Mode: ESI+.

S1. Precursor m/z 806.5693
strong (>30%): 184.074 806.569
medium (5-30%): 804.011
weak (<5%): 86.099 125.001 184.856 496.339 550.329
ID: Lipid: PC 38:6 (C46H80NO8P, [M+H]+). Eluted at 6.1 min.
Peak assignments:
125.001 = C2H6O4P+
184.074 = C5H15NO4P+
806.569 = precursor

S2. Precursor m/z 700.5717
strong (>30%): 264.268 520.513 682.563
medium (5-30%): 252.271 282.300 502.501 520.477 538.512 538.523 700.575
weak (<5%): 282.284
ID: Head-group and chain ions give hexosylceramide: HexCer 18:1;O2/16:0, C40H77NO8, [M+H]+. Eluted at 6.2 min.
Peak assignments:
252.271 = C17H34N+
264.268 = C18H34N+
502.501 = C34H64NO+
538.523 = C34H68NO3+
682.563 = C40H76NO7+ (loss of H2O)
700.575 = precursor

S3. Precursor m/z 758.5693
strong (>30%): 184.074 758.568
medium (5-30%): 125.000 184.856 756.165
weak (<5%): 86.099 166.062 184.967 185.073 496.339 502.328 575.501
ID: [M+H]+ of PC 34:2, C42H80NO8P (rule-based lipid annotation). Only the total of carbons and double bonds is known. Eluted at 6.2 min.
Peak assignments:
125.000 = C2H6O4P+
184.074 = C5H15NO4P+
496.339 = C24H51NO7P+
758.568 = precursor

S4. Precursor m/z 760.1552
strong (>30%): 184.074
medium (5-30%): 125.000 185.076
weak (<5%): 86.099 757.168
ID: No annotation. Eluted at 6.2 min.

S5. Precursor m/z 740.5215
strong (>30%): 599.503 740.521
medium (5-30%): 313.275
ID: Composition C41H75NO8P+; not identified further. Likely class: Glycerophospholipids. Estimated probability 1.00. Eluted at 6.4 min.
Peak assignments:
313.275 = C19H37O3+
599.503 = C39H67O4+
740.521 = precursor

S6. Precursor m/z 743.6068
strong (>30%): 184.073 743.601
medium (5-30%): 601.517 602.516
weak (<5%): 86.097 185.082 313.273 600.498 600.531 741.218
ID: SM 37:2;O2, C42H83N2O6P, [M+H]+; sphingomyelin by its class-specific fragments. Eluted at 6.4 min.
Peak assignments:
184.073 = C5H15NO4P+
743.601 = precursor

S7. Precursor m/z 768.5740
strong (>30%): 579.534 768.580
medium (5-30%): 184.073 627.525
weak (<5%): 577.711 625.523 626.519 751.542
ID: phosphatidylglycerol (or its isomer BMP); PG 34:0; C40H79O10P; [M+NH4]+. Eluted at 6.4 min.
Peak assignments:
579.534 = C37H71O4+
768.580 = precursor

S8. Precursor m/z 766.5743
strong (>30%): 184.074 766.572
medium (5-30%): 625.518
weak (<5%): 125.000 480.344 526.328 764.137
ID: Lipid: PC O-36:5 (C44H80NO7P, [M+H]+). Sum composition; the individual chains are not resolved. Eluted at 6.5 min.
Peak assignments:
184.074 = C5H15NO4P+
526.328 = C28H49NO6P+
766.572 = precursor

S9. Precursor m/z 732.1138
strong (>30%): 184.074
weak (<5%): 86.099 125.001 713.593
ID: No confident match or formula. Eluted at 6.5 min.

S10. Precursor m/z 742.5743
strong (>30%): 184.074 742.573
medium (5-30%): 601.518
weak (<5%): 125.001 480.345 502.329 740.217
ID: ether phosphatidylcholine; PC O-34:3; C42H80NO7P; [M+H]+. Eluted at 6.5 min.
Peak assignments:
184.074 = C5H15NO4P+
502.329 = C26H49NO6P+
601.518 = C39H69O4+
742.573 = precursor

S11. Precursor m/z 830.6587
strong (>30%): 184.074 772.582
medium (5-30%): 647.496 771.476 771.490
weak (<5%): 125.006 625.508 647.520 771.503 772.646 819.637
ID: Level 3: PC 39:1 | C47H92NO8P | [M+H]+. Only the total of carbons and double bonds is known. Eluted at 6.6 min.
Peak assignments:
184.074 = C5H15NO4P+
772.582 = C43H83NO8P+ (loss of C4H10)

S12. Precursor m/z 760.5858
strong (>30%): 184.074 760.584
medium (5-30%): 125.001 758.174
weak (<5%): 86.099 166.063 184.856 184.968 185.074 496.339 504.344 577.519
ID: Level 3: PC 34:1 | C42H82NO8P | [M+H]+. Eluted at 6.6 min.
Peak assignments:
125.001 = C2H6O4P+
184.074 = C5H15NO4P+
496.339 = C24H51NO7P+
760.584 = precursor

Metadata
Species named by the depositors: Homo sapiens/Rattus norvegicus
Study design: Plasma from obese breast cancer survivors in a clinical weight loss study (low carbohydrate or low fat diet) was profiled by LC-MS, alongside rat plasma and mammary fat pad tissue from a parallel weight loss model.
Method: QTOF positive mode
Project: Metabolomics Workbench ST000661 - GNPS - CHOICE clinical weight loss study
Tags: Metabolomics Workbench, ST000661, MS analysis
